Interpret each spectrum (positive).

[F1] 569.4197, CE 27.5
55.0551 (58, C4H7+), 67.0549 (62, C5H7+), 79.0549 (62, C6H7+), 81.0705 (54, C6H9+), 83.0861 (38, C6H11+), 91.0547 (67, C7H7+), 93.0704 (60, C7H9+), 95.0496 (38, C6H7O+), 95.0860 (43, C7H11+), 105.0702 (66, C8H9+), 107.0858 (36, C8H11+), 119.0857 (61, C9H11+), 133.1012 (46, C10H13+), 275.2002 (100, C18H27O2+)
The ion is C36H57O5+.

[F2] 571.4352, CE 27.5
67.0550 (50, C5H7+), 79.0549 (52, C6H7+), 81.0705 (100, C6H9+), 91.0548 (32, C7H7+), 93.0704 (48, C7H9+), 95.0860 (32, C7H11+), 105.0702 (37, C8H9+), 107.0859 (33, C8H11+), 109.0651 (25, C7H9O+), 119.0858 (25, C9H11+), 121.1014 (24, C9H13+), 147.1167 (22, C11H15+), 261.2213 (42, C18H29O+), 275.2002 (49, C18H27O2+)
The ion is C36H59O5+.

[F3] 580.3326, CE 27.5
60.0452 (100, C2H6NO+), 67.0550 (13, C5H7+), 69.0342 (13, C4H5O+), 81.0341 (11, C5H5O+), 81.0705 (14, C6H9+), 85.0290 (22, C4H5O2+), 93.0706 (9, C7H9+), 95.0860 (11, C7H11+), 109.0288 (9, C6H5O2+), 127.0392 (12, C6H7O3+), 296.2580 (11, C18H34NO2+), 314.2688 (28, C18H36NO3+), 332.2794 (70, C18H38NO4+), 580.3328 (67, C27H50NO12+ (precursor))
Ion C27H50NO12+, likely [M+H]+ of C27H49NO12; structure open.

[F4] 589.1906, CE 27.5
69.0343 (11, C4H5O+), 81.0341 (12, C5H5O+), 85.0289 (19, C4H5O2+), 109.0286 (10, C6H5O2+), 127.0391 (14, C6H7O3+), 137.0596 (100, C8H9O2+), 161.0594 (14, C10H9O2+), 163.0753 (13, C10H11O2+), 175.0753 (57, C11H11O2+), 199.0753 (20, C13H11O2+), 203.0855 (10, C16H11+), 231.0802 (16, C17H11O+), 291.1014 (22, C19H15O3+), 323.1274 (50)
The ion is C29H33O13+.

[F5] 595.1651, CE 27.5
69.0342 (12, C4H5O+), 85.0290 (10, C4H5O2+), 287.0547 (29, C15H11O6+), 299.0547 (51, C16H11O6+), 311.0545 (14), 325.0700 (23), 329.0652 (92), 351.0858 (14), 353.0652 (46, C19H13O7+), 379.0808 (44), 397.0914 (100, C21H17O8+), 415.1021 (24, C21H19O9+), 433.1125 (15), 449.1083 (14, C21H21O11+)
The ion is C27H31O15+.

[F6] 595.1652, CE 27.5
71.0499 (24, C4H7O+), 85.0290 (26, C4H5O2+), 287.0547 (19, C15H11O6+), 299.0548 (100, C16H11O6+), 311.0554 (16, C17H11O6+), 313.0705 (16, C17H13O6+), 325.0702 (18), 329.0654 (35, C17H13O7+), 339.0865 (30, C19H15O6+), 367.0811 (22, C20H15O7+), 395.0760 (55), 413.0864 (85, C21H17O9+), 431.0972 (62, C21H19O10+), 449.1079 (33, C21H21O11+)
The ion is C27H31O15+.

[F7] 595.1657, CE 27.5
287.0550 (24, C15H11O6+), 299.0548 (100, C16H11O6+), 300.0624 (34), 311.0546 (19), 313.0699 (35), 315.0493 (27), 327.0500 (24, C17H11O7+), 329.0654 (67, C17H13O7+), 385.0915 (19, C20H17O8+), 395.0761 (27), 413.0865 (53, C21H17O9+), 431.0971 (60, C21H19O10+), 449.1078 (88, C21H21O11+), 595.1646 (37, C27H31O15+ (precursor))
The ion is C27H31O15+.

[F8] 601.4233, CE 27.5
81.0705 (24, C6H9+), 91.0547 (25, C7H7+), 93.0703 (45, C7H9+), 95.0861 (21, C7H11+), 105.0702 (33, C8H9+), 107.0859 (26, C8H11+), 119.0857 (43, C9H11+), 121.1013 (22, C9H13+), 133.1011 (23, C10H13+), 145.1011 (33, C11H13+), 147.0802 (24, C10H11O+), 165.0911 (52, C10H13O2+), 221.1533 (100, C14H21O2+), 601.4236 (27, C40H57O4+ (precursor))
The ion is C40H57O4+. Likely class: Prenol lipids.

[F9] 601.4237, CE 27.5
91.0548 (20, C7H7+), 93.0704 (34, C7H9+), 95.0860 (20, C7H11+), 105.0702 (35, C8H9+), 107.0859 (21, C8H11+), 119.0857 (41, C9H11+), 121.1014 (22, C9H13+), 133.1012 (21, C10H13+), 145.1012 (26, C11H13+), 147.0804 (23, C10H11O+), 157.1011 (21, C12H13+), 165.0910 (49, C10H13O2+), 221.1535 (100, C14H21O2+), 601.4236 (36, C40H57O4+ (precursor))
The ion is C40H57O4+. Likely class: Prenol lipids.

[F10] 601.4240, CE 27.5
81.0705 (47, C6H9+), 91.0547 (61, C7H7+), 93.0704 (78, C7H9+), 95.0860 (40, C7H11+), 105.0703 (100, C8H9+), 107.0859 (71, C8H11+), 119.0858 (91, C9H11+), 121.1014 (80, C9H13+), 131.0857 (45, C10H11+), 133.1012 (52, C10H13+), 143.0856 (39, C11H11+), 145.1012 (66, C11H13+), 157.1013 (51, C12H13+), 167.1068 (54, C10H15O2+)
The ion is C40H57O4+. Likely class: Prenol lipids.

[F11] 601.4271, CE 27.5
81.0705 (74, C6H9+), 91.0547 (70, C7H7+), 93.0704 (86, C7H9+), 95.0861 (55, C7H11+), 105.0703 (100, C8H9+), 107.0859 (71, C8H11+), 119.0858 (90, C9H11+), 121.1014 (78, C9H13+), 133.1012 (66, C10H13+), 143.0856 (52, C11H11+), 145.1012 (84, C11H13+), 157.1013 (56, C12H13+), 167.1066 (51, C10H15O2+), 221.1538 (74, C14H21O2+)
The ion is C40H57O4+.

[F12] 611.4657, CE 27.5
55.0551 (16, C4H7+), 67.0550 (39, C5H7+), 79.0549 (27, C6H7+), 81.0705 (40, C6H9+), 91.0547 (26, C7H7+), 93.0704 (32, C7H9+), 95.0860 (30, C7H11+), 105.0702 (29, C8H9+), 107.0859 (18, C8H11+), 119.0858 (24, C9H11+), 131.0855 (19, C10H11+), 133.1012 (16, C10H13+), 145.1012 (18, C11H13+), 611.4666 (100, C39H63O5+ (precursor))
The ion is C39H63O5+.

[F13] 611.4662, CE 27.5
55.0551 (22, C4H7+), 67.0550 (56, C5H7+), 79.0549 (37, C6H7+), 81.0705 (55, C6H9+), 91.0547 (40, C7H7+), 93.0704 (47, C7H9+), 95.0859 (44, C7H11+), 105.0701 (36, C8H9+), 107.0858 (24, C8H11+), 119.0857 (33, C9H11+), 131.0855 (29, C10H11+), 133.1012 (28, C10H13+), 145.1011 (23, C11H13+), 611.4667 (100, C39H63O5+ (precursor))
The ion is C39H63O5+.

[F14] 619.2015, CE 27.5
81.0342 (11, C5H5O+), 85.0290 (14, C4H5O2+), 105.0703 (11, C8H9+), 107.0495 (17, C7H7O+), 127.0391 (11, C6H7O3+), 167.0702 (100, C9H11O3+), 175.0754 (56, C11H11O2+), 191.0700 (13, C11H11O3+), 193.0860 (27, C11H13O3+), 199.0751 (16, C13H11O2+), 289.0852 (11), 321.1121 (22, C20H17O4+), 341.1385 (12, C20H21O5+), 353.1381 (50, C21H21O5+)
The ion is C30H35O14+. Likely class: 2-arylbenzofuran flavonoids.

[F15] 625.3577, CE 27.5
67.0550 (52, C5H7+), 79.0549 (37, C6H7+), 81.0705 (51, C6H9+), 91.0548 (46, C7H7+), 93.0703 (40, C7H9+), 95.0861 (35, C7H11+), 105.0702 (49, C8H9+), 119.0858 (35, C9H11+), 131.0856 (34, C10H11+), 145.1011 (22, C11H13+), 371.2585 (23, C24H35O3+), 389.2680 (28), 445.2946 (100, C27H41O5+), 463.3034 (43)
The ion is C33H53O11+.

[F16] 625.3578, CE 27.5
67.0550 (22, C5H7+), 79.0549 (17, C6H7+), 81.0705 (23, C6H9+), 91.0547 (26, C7H7+), 93.0703 (18, C7H9+), 95.0860 (15, C7H11+), 105.0702 (24, C8H9+), 117.0701 (14, C9H9+), 119.0858 (17, C9H11+), 131.0854 (22, C10H11+), 145.1010 (14, C11H13+), 371.2575 (15), 445.2947 (100, C27H41O5+), 463.3044 (26)
The ion is C33H53O11+.

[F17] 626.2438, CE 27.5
70.0658 (6), 72.0815 (7), 85.0290 (9, C4H5O2+), 103.0546 (7, C8H7+), 119.0859 (6, C9H11+), 127.0390 (8, C6H7O3+), 131.0492 (14, C9H7O+), 137.0596 (72, C8H9O2+), 147.0803 (8, C10H11O+), 163.0752 (37, C10H11O2+), 175.0753 (100, C11H11O2+), 217.0857 (7, C13H13O3+), 325.1432 (19, C20H21O4+), 343.1537 (14, C20H23O5+)
Ion C29H40NO14+, likely [M+NH4]+ of C29H36O14; structure open.

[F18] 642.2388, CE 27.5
69.0342 (25, C4H5O+), 85.0290 (54, C4H5O2+), 91.0548 (31, C7H7+), 103.0546 (36, C8H7+), 105.0702 (35, C8H9+), 119.0493 (42, C8H7O+), 127.0390 (34, C6H7O3+), 131.0492 (78, C9H7O+), 133.0284 (60, C8H5O2+), 133.0648 (33, C9H9O+), 137.0596 (62, C8H9O2+), 161.0597 (100, C10H9O2+), 163.0753 (41, C10H11O2+), 191.0701 (37, C11H11O3+)
Ion C29H40NO15+, likely [M+NH4]+ of C29H36O15; structure open.

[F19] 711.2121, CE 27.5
71.0499 (14, C4H7O+), 85.0290 (18, C4H5O2+), 121.0285 (14, C7H5O2+), 283.0599 (83, C16H11O5+), 295.0602 (17, C17H11O5+), 297.0752 (13), 309.0753 (30), 313.0703 (62, C17H13O6+), 321.0754 (44, C19H13O5+), 337.0703 (49, C19H13O6+), 349.0703 (41), 367.0811 (100, C20H15O7+), 385.0914 (58), 403.1023 (20, C20H19O9+)
Ion C32H39O18+, likely [M+H]+ of C32H38O18; structure open. Likely class: Flavonoids.
Possible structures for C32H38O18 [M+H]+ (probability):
  CC1OC(OC2C(Oc3cc4oc(-c5ccc(O)cc5)cc(=O)c4c(O)c3C3OCC(O)C(O)C3O)OC(CO)C(O)C2O)C(O)C(O)C1O (in silico): 13%
  CC1OC(OC2C(c3c(OC4OC(CO)C(O)C(O)C4O)cc4oc(-c5ccc(O)cc5)cc(=O)c4c3O)OCC(O)C2O)C(O)C(O)C1O (in silico): 4%
  other: 83%

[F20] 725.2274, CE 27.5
71.0498 (13, C4H7O+), 85.0290 (16, C4H5O2+), 267.0648 (100, C16H11O4+), 279.0654 (16, C17H11O4+), 293.0799 (23), 297.0755 (94, C17H13O5+), 307.0959 (14), 321.0755 (44, C19H13O5+), 345.0760 (14, C21H13O5+), 351.0863 (26, C20H15O6+), 363.0860 (25, C21H15O6+), 381.0969 (20, C21H17O7+), 399.1073 (47, C21H19O8+), 417.1174 (20)
Ion C33H41O18+, likely [M+H]+ of C33H40O18; structure open. Likely class: Flavonoids.

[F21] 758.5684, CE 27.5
60.0816 (6, C3H10N+), 71.0736 (4), 86.0970 (30, C5H12N+), 98.9846 (4), 124.9999 (22, C2H6O4P+), 184.0733 (100, C5H15NO4P+)
PC 34:2, C42H80NO8P, [M+H]+; phosphatidylcholine by its class-specific fragments.

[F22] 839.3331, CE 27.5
138.0911 (19, C8H12NO+), 166.0860 (25, C9H12NO2+), 172.0392 (22, C10H6NO2+), 190.0498 (20, C10H8NO3+), 204.0654 (38, C11H10NO3+), 279.1128 (21, C17H15N2O2+), 303.1343 (20, C16H19N2O4+), 325.1179 (24), 357.1443 (29, C19H21N2O5+), 415.1525 (21, C24H21N3O4+•), 474.1655 (24, C26H24N3O6+), 520.2076 (36, C28H30N3O7+), 522.2235 (42, C28H32N3O7+), 627.2441 (100, C33H39O12+)
Ion C41H51N4O15+, likely [M+H]+ of C41H50N4O15; structure open. Likely class: Tetrapyrroles and derivatives.
Possible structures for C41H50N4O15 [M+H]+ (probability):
  Ep-PxB-2, COC(=O)C1C(=O)c2c([nH]c(Cc3[nH]c(C=O)c(C)c3CCOC3OC(CO)C(O)C(O)C3O)c2C)C1c1[nH]c(C=C2NC(=O)C(C(O)CO)=C2C)c(C)c1CCC(=O)O: 25%
  other: 75%

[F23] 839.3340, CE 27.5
166.0863 (11, C9H12NO2+), 172.0393 (19, C10H6NO2+), 190.0499 (17, C10H8NO3+), 204.0655 (31, C11H10NO3+), 243.1128 (14, C14H15N2O2+), 285.1233 (26, C16H17N2O3+), 303.1338 (26, C16H19N2O4+), 325.1182 (21, C18H17N2O4+), 357.1445 (14, C19H21N2O5+), 415.1530 (16, C24H21N3O4+•), 432.1552 (13, C24H22N3O5+), 474.1656 (19, C26H24N3O6+), 627.2446 (100), 659.2713 (15)
Ion C41H51N4O15+, likely [M+H]+ of C41H50N4O15; structure open. Likely class: Tetrapyrroles and derivatives.
Possible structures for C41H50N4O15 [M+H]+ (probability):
  Ep-PxB-2, COC(=O)C1C(=O)c2c([nH]c(Cc3[nH]c(C=O)c(C)c3CCOC3OC(CO)C(O)C(O)C3O)c2C)C1c1[nH]c(C=C2NC(=O)C(C(O)CO)=C2C)c(C)c1CCC(=O)O: 30%
  other: 70%

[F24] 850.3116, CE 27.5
85.0289 (8, C4H5O2+), 137.0597 (8, C8H9O2+), 167.0703 (26, C9H11O3+), 175.0754 (6, C11H11O2+), 265.0857 (10, C17H13O3+), 291.1011 (10), 309.1115 (8), 311.1273 (31), 319.0963 (18, C20H15O4+), 337.1067 (45), 339.1226 (35, C20H19O5+), 351.1224 (38, C21H19O5+), 357.1332 (7, C20H21O6+), 369.1330 (100, C21H21O6+)
Ion C40H52NO19+, likely [M+NH4]+ of C40H48O19; structure open.

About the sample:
Species named by the depositors: Passiflora edulis
Instrument: Q Exactive
Study: Reference metabolome of Passiflora edulis, several tissues, redundant spectra removed
